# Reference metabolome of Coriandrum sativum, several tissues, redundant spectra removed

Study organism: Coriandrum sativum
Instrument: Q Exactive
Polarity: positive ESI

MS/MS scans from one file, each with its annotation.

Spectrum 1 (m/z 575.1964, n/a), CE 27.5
70.0658; 5 / 145.0647; 4 (C10H9O+) / 163.0387; 14 (C9H7O3+) / 190.0624; 5 / 205.0857; 33 (C12H13O3+) / 233.0805; 67 (C13H13O4+) / 251.0910; 100 (C13H15O5+)
Composition C25H35O15+; not identified further.

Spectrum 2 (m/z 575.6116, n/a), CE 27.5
55.0550; 39 (C4H7+) / 57.0707; 73 (C4H9+) / 67.0550; 46 (C5H7+) / 69.0706; 80 (C5H9+) / 71.0862; 59 (C5H11+) / 81.0705; 87 (C6H9+) / 83.0861; 58 (C6H11+) / 85.1018; 39 (C6H13+) / 95.0859; 100 (C7H11+) / 97.1016; 55 (C7H13+) / 109.1014; 63 (C8H13+) / 111.1170; 38 (C8H15+) / 123.1170; 23 (C9H15+) / 557.6008; 17 (C40H77+ (H2O lost))
Ion formula probably C40H79O+.

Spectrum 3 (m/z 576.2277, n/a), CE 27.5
55.0550; 23 (C4H7+) / 73.0655; 9 (C4H9O+) / 85.0289; 5 (C4H5O2+) / 127.0389; 4 (C6H7O3+) / 149.0232; 100 (C8H5O3+) / 221.0806; 43 (C12H13O4+) / 293.1378; 22 (C16H21O5+)
Likely formula C25H34O14 ([M+NH4]+, ion C25H38NO14+).

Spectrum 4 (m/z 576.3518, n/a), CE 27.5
67.0549; 72 (C5H7+) / 69.0342; 39 (C4H5O+) / 79.0548; 88 (C6H7+) / 81.0340; 76 (C5H5O+) / 81.0704; 75 (C6H9+) / 91.0546; 50 (C7H7+) / 93.0702; 100 (C7H9+) / 95.0859; 56 (C7H11+) / 97.0288; 39 (C5H5O2+) / 105.0701; 41 (C8H9+) / 119.0854; 37 (C9H11+) / 121.1012; 61 (C9H13+) / 133.1010; 41 (C10H13+) / 377.2320; 38 (C22H33O5+)
Composition C32H50NO8+; not identified further.

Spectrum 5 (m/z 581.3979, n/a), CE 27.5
81.0703; 26 (C6H9+) / 91.0546; 29 (C7H7+) / 93.0702; 33 (C7H9+) / 95.0859; 26 (C7H11+) / 105.0701; 41 (C8H9+) / 119.0855; 41 (C9H11+) / 121.1013; 35 (C9H13+) / 131.0853; 26 (C10H11+) / 133.1009; 32 (C10H13+) / 145.1010; 31 (C11H13+) / 157.1010; 26 (C12H13+) / 167.1064; 27 (C10H15O2+) / 221.1537; 32 (C14H21O2+) / 581.3996; 100 (precursor)
Likely formula C40H52O3 ([M+H]+, ion C40H53O3+).

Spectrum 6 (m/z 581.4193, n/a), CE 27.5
67.0549; 18 (C5H7+) / 79.0548; 14 (C6H7+) / 81.0704; 20 (C6H9+) / 93.0703; 16 (C7H9+) / 95.0859; 16 (C7H11+) / 105.0701; 15 (C8H9+) / 119.0856; 15 (C9H11+) / 133.1011; 12 (C10H13+) / 143.0853; 13 (C11H11+) / 145.1009; 12 (C11H13+) / 157.1010; 15 (C12H13+) / 183.1166; 12 (C14H15+) / 563.4085; 14 (C37H55O4+ (H2O lost)) / 581.4187; 100 (precursor)
Composition C37H57O5+; not identified further.

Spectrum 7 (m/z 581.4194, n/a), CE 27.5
67.0550; 20 (C5H7+) / 69.0706; 11 (C5H9+) / 79.0549; 18 (C6H7+) / 81.0705; 21 (C6H9+) / 91.0547; 16 (C7H7+) / 93.0703; 18 (C7H9+) / 95.0860; 17 (C7H11+) / 105.0702; 13 (C8H9+) / 107.0858; 12 (C8H11+) / 119.0857; 13 (C9H11+) / 131.0854; 11 (C10H11+) / 133.1012; 11 (C10H13+) / 145.1011; 11 (C11H13+) / 581.4195; 100 (precursor)
Composition C37H57O5+; not identified further.

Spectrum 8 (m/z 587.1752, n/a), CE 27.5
85.0289; 10 (C4H5O2+) / 218.0721; 9 / 229.0643; 9 (C17H9O+) / 246.0673; 16 (C17H10O2+•) / 261.0905; 30 (C18H13O2+) / 263.0705; 8 (C17H11O3+) / 274.0619; 12 (C18H10O3+•) / 277.0855; 16 (C18H13O3+) / 278.0933; 11 (C18H14O3+•) / 289.0854; 30 (C19H13O3+) / 290.0931; 10 (C19H14O3+•) / 306.0881; 18 (C19H14O4+•) / 309.1115; 30 (C19H17O4+) / 321.1115; 100 (C20H17O4+)
Likely formula C29H30O13 ([M+H]+, ion C29H31O13+).

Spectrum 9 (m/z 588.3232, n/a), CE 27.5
69.0706; 6 (C5H9+) / 86.0969; 100 (C5H12N+) / 126.0549; 7 (C6H8NO2+) / 197.0919; 16 (C9H13N2O3+) / 215.1025; 5 (C9H15N2O4+) / 261.1441; 9 (C11H21N2O5+) / 300.1914; 14 (C14H26N3O4+) / 328.1862; 33 (C15H26N3O5+)
Likely formula C26H45N5O10 ([M+H]+, ion C26H46N5O10+).
Structure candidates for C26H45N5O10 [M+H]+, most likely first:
0.15 CCC(C)C(NC(=O)C(C)NC(=O)C(NC(C)=O)C(C)O)C(=O)NC(C(=O)NC(CCC(=O)O)C(=O)O)C(C)CC (in silico)
0.85 not listed

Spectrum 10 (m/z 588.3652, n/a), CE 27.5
60.0815; 6 (C3H10N+) / 86.0969; 28 (C5H12N+) / 124.9999; 19 (C2H6O4P+) / 184.0731; 100 (C5H15NO4P+) / 588.3654; 7 (precursor)
Lipid PC 22:3 (C30H54NO8P, [M+H]+); chains and positions are not fixed.

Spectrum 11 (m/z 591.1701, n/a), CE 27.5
81.0705; 19 (C6H9+) / 95.0860; 12 (C7H11+) / 132.0569; 11 (C9H8O+•) / 177.0546; 12 (C10H9O3+) / 181.0494; 10 (C9H9O4+) / 188.0464; 13 (C11H8O3+•) / 205.0491; 16 (C11H9O4+) / 206.0570; 21 (C11H10O4+•) / 207.0650; 25 (C11H11O4+) / 237.0754; 9 (C12H13O5+) / 238.0828; 16 / 339.0854; 9 (C19H15O6+) / 367.0806; 100 (C20H15O7+) / 399.1067; 29 (C21H19O8+)
Ion formula probably C28H31O14+.

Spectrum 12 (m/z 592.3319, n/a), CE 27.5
67.0550; 37 (C5H7+) / 69.0342; 65 (C4H5O+) / 79.0548; 34 (C6H7+) / 81.0341; 35 (C5H5O+) / 81.0704; 41 (C6H9+) / 85.0289; 100 (C4H5O2+) / 91.0546; 30 (C7H7+) / 93.0703; 41 (C7H9+) / 95.0859; 34 (C7H11+) / 97.0287; 34 (C5H5O2+) / 127.0390; 64 (C6H7O3+) / 145.0495; 36 (C6H9O4+) / 359.2212; 44 / 377.2318; 56
Likely formula C28H46O12 ([M+NH4]+, ion C28H50NO12+).

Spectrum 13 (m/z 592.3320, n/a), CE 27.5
67.0549; 31 (C5H7+) / 69.0342; 35 (C4H5O+) / 79.0548; 38 (C6H7+) / 81.0341; 38 (C5H5O+) / 81.0705; 29 (C6H9+) / 93.0703; 38 (C7H9+) / 95.0860; 25 (C7H11+) / 97.0288; 37 (C5H5O2+) / 99.0444; 60 (C5H7O2+) / 109.0286; 32 (C6H5O2+) / 121.1013; 28 (C9H13+) / 127.0390; 100 (C6H7O3+) / 145.0494; 18 (C6H9O4+) / 395.2425; 71 (C22H35O6+)
Likely formula C28H46O12 ([M+NH4]+, ion C28H50NO12+).

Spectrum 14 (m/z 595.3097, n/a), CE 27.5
61.0292; 27 (C2H5O2+) / 79.0548; 26 (C6H7+) / 81.0705; 27 (C6H9+) / 85.0289; 22 (C4H5O2+) / 91.0546; 33 (C7H7+) / 93.0704; 27 (C7H9+) / 105.0702; 23 (C8H9+) / 117.0701; 24 (C9H9+) / 129.0700; 27 (C10H9+) / 131.0855; 31 (C10H11+) / 323.1999; 48 (C22H27O2+) / 341.2109; 31 (C22H29O3+) / 415.2474; 100 (C25H35O5+) / 433.2583; 73 (C25H37O6+)
Composition C31H47O11+; not identified further.

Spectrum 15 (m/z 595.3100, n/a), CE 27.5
61.0292; 18 (C2H5O2+) / 67.0549; 23 (C5H7+) / 79.0547; 17 (C6H7+) / 81.0704; 23 (C6H9+) / 91.0546; 26 (C7H7+) / 105.0700; 18 (C8H9+) / 117.0701; 19 (C9H9+) / 131.0855; 21 (C10H11+) / 145.1011; 16 (C11H13+) / 313.2153; 18 (C21H29O2+) / 323.2001; 21 (C22H27O2+) / 341.2104; 17 (C22H29O3+) / 415.2472; 100 (C25H35O5+) / 433.2571; 38
Composition C31H47O11+; not identified further.

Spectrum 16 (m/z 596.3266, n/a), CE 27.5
55.0550; 28 (C4H7+) / 67.0549; 32 (C5H7+) / 81.0340; 28 (C5H5O+) / 81.0704; 35 (C6H9+) / 85.0289; 39 (C4H5O2+) / 93.0703; 24 (C7H9+) / 97.0287; 27 (C5H5O2+) / 97.1015; 30 (C7H13+) / 127.0389; 39 (C6H7O3+) / 189.1118; 43 (C9H17O4+) / 195.1376; 31 (C12H19O2+) / 213.1481; 38 (C12H21O3+) / 277.2156; 95 (C18H29O2+) / 295.2262; 100 (C18H31O3+)
Likely formula C27H46O13 ([M+NH4]+, ion C27H50NO13+).

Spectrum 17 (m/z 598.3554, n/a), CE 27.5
86.0969; 100 (C5H12N+) / 97.0651; 14 (C6H9O+) / 98.0968; 11 (C6H12N+) / 143.1176; 17 (C7H15N2O+) / 184.0715; 9 (C7H10N3O3+) / 211.1803; 23 (C12H23N2O+) / 239.1752; 11 (C13H23N2O2+) / 252.1335; 11 (C10H16N6O2+•) / 355.1534; 11 / 467.2604; 15 (C21H35N6O6+) / 485.2704; 12 / 570.3598; 23 (C26H48N7O7+ (CO lost)) / 580.3448; 38 (C27H46N7O7+ (H2O lost)) / 598.3536; 9 (precursor)
Likely formula C27H47N7O8 ([M+H]+, ion C27H48N7O8+).

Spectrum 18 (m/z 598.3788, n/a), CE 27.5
57.0707; 21 (C4H9+) / 69.0342; 18 (C4H5O+) / 71.0863; 17 (C5H11+) / 81.0341; 23 (C5H5O+) / 81.0704; 12 (C6H9+) / 95.0859; 17 (C7H11+) / 97.0288; 28 (C5H5O2+) / 99.0444; 51 (C5H7O2+) / 109.0287; 42 (C6H5O2+) / 127.0390; 100 (C6H7O3+) / 145.0493; 14 (C6H9O4+) / 239.2365; 15 (C16H31O+) / 383.2788; 32 / 401.2893; 59 (C22H41O6+)
Likely formula C28H52O12 ([M+NH4]+, ion C28H56NO12+).

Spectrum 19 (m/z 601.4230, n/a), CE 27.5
81.0705; 20 (C6H9+) / 91.0547; 25 (C7H7+) / 93.0703; 37 (C7H9+) / 95.0860; 20 (C7H11+) / 105.0702; 40 (C8H9+) / 107.0857; 23 (C8H11+) / 119.0857; 41 (C9H11+) / 121.1013; 22 (C9H13+) / 133.1010; 20 (C10H13+) / 145.1011; 31 (C11H13+) / 157.1011; 26 (C12H13+) / 165.0910; 41 (C10H13O2+) / 221.1532; 100 (C14H21O2+) / 601.4232; 40 (precursor)
Composition C40H57O4+; not identified further.

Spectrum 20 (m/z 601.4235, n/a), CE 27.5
81.0704; 65 (C6H9+) / 83.0861; 49 (C6H11+) / 91.0547; 62 (C7H7+) / 93.0704; 75 (C7H9+) / 95.0858; 50 (C7H11+) / 105.0701; 97 (C8H9+) / 107.0858; 75 (C8H11+) / 119.0855; 100 (C9H11+) / 121.1013; 74 (C9H13+) / 133.1012; 49 (C10H13+) / 145.1009; 71 (C11H13+) / 157.1011; 60 (C12H13+) / 167.1065; 52 (C10H15O2+) / 601.4203; 49 (precursor)
Composition C40H57O4+; not identified further.
